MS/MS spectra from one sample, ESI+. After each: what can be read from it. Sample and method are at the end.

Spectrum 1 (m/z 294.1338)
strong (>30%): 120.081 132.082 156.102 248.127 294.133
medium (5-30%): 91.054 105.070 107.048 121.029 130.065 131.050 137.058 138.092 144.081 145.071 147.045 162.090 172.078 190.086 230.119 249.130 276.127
Ion C15H20NO5+, likely [M+H]+ of C15H19NO5; structure open. (p = 0.99). RT 0.9 min.
Chance of each structure for C15H19NO5 [M+H]+: 10% CN1C2CC(OC(=O)c3cccc(O)c3)CC1C(O)C2O (in silico); 5% CN1C2CC(OC(=O)c3ccc(O)cc3)CC1C(O)C2O (in silico); 85% something else
Peak formulas, by exact mass: 294.133 precursor; 230.119 C14H16NO2+; 190.086 C11H12NO2+; 156.102 C8H14NO2+; 147.045 C9H7O2+; 144.081 C10H10N+; 138.092 C8H12NO+; 132.082 C9H10N+; 131.050 C9H7O+; 130.065 C9H8N+; 121.029 C7H5O2+; 120.081 C8H10N+; 105.070 C8H9+; 91.054 C7H7+

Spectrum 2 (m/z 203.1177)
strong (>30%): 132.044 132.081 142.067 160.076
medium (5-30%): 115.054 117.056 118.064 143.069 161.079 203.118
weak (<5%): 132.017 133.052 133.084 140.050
Ion C12H15N2O+, likely [M+H]+ of C12H14N2O; structure open. (p = 0.94). RT 1.0 min.
Chance of each structure for C12H14N2O [M+H]+: 49% 2'-methylspiro[1H-indole-3,3'-pyrrolidine]-2-one, CC1NCCC12C(=O)Nc1ccccc12; 6% Coerulescine, CN1CCC2(C1)C(=O)Nc1ccccc12; 45% something else
Peak formulas, by exact mass: 203.118 precursor; 160.076 C10H10NO+; 140.050 C10H6N+; 132.081 C9H10N+; 132.044 C8H6NO+; 115.054 C9H7+

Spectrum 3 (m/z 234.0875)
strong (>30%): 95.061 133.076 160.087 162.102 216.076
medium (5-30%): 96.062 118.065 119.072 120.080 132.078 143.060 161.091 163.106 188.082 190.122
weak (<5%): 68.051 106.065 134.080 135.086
Ion C11H12N3O3+, likely [M+H]+ of C11H11N3O3; structure open. (p = 0.88). RT 1.0 min.
Peak formulas, by exact mass: 216.076 C11H10N3O2+; 188.082 C10H10N3O+; 162.102 C9H12N3+; 160.087 C9H10N3+; 143.060 C9H7N2+; 133.076 C8H9N2+; 120.080 C8H10N+; 119.072 C8H9N+•; 118.065 C8H8N+; 106.065 C7H8N+; 95.061 C5H7N2+

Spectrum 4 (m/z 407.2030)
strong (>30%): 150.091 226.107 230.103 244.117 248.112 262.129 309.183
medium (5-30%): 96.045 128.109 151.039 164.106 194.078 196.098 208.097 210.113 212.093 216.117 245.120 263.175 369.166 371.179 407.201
Ion C17H31N2O9+, likely [M+H]+ of C17H30N2O9; structure open. Likely class: Carboxylic acids and derivatives. (p = 0.98). RT 1.1 min.
Peak formulas, by exact mass: 407.201 precursor; 263.175 C15H23N2O2+; 262.129 C11H20NO6+; 244.117 C11H18NO5+; 230.103 C10H16NO5+; 226.107 C11H16NO4+; 210.113 C11H16NO3+; 208.097 C11H14NO3+; 151.039 C8H7O3+; 150.091 C9H12NO+; 96.045 C5H6NO+

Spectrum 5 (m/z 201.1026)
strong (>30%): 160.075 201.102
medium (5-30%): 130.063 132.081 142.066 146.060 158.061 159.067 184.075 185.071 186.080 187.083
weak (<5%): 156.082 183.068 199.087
Putatively Harmalol (C12H12N2O, [M+H]+): c12cc(O)ccc1c1c([nH]2)C(C)=NCC1 The spectrum does not separate it from CC1=c2[nH]c3c(c2CCN1)C=CC(=O)C=3. (Alkaloids and derivatives / Harmala alkaloids). RT 1.1 min.
Peak formulas, by exact mass: 201.102 precursor; 186.080 C11H10N2O+•; 185.071 C11H9N2O+; 184.075 C12H10NO+; 160.075 C10H10NO+; 159.067 C10H9NO+•; 146.060 C9H8NO+; 142.066 C10H8N+; 132.081 C9H10N+

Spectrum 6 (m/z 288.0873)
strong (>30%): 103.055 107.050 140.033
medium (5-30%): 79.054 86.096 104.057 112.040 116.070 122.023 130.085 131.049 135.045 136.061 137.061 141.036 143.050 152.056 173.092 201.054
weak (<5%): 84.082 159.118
Ion C15H14NO5+, likely [M+H]+ of C15H13NO5; structure open. (p = 0.92). RT 1.3 min.
Chance of each structure for C15H13NO5 [M+H]+: 17% O=C(OC(Cc1ccccc1)C(=O)O)c1cccnc1O (in silico); 10% O=C(O)c1ccc(=O)n(C(Cc2ccccc2)C(=O)O)c1; 73% something else
Peak formulas, by exact mass: 201.054 C12H9O3+; 135.045 C8H7O2+; 131.049 C9H7O+; 122.023 C6H4NO2+; 112.040 C5H6NO2+; 107.050 C7H7O+; 103.055 C8H7+; 79.054 C6H7+

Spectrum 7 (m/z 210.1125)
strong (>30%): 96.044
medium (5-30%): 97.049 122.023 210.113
Ion C11H16NO3+, likely [M+H]+ of C11H15NO3; structure open. (p = 0.93). RT 1.3 min.
Peak formulas, by exact mass: 210.113 precursor; 122.023 C6H4NO2+; 96.044 C5H6NO+

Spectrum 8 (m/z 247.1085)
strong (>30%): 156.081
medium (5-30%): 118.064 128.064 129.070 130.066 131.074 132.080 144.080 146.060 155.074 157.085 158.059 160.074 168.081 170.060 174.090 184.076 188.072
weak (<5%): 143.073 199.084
Ion C13H15N2O3+, likely [M+H]+ of C13H14N2O3; structure open. (p = 0.98). RT 1.5 min.
Chance of each structure for C13H14N2O3 [M+H]+: 38% O=C(O)C1Cc2c([nH]c3ccccc23)C(CO)N1; 4% 3-(2-acetyl-1H-indol-3-yl)-2-aminopropanoic acid, CC(=O)c1[nH]c2ccccc2c1CC(N)C(=O)O; 3% 3-(3-acetylindol-3-yl)-2-aminopropanoic acid, CC(=O)C1(CC(N)C(=O)O)C=Nc2ccccc21; 55% something else
Peak formulas, by exact mass: 184.076 C12H10NO+; 174.090 C11H12NO+; 170.060 C11H8NO+; 168.081 C12H10N+; 156.081 C11H10N+; 155.074 C11H9N+•; 146.060 C9H8NO+; 144.080 C10H10N+; 132.080 C9H10N+; 130.066 C9H8N+; 129.070 C10H9+; 118.064 C8H8N+

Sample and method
Source given for the study: food metagenome
Acquired on: maXis
Run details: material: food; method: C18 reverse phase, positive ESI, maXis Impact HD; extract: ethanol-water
Project: GFOP - Food - Plate1-26;28
Tags: Food, Global FoodOmics, GFOP, Beverage
Repository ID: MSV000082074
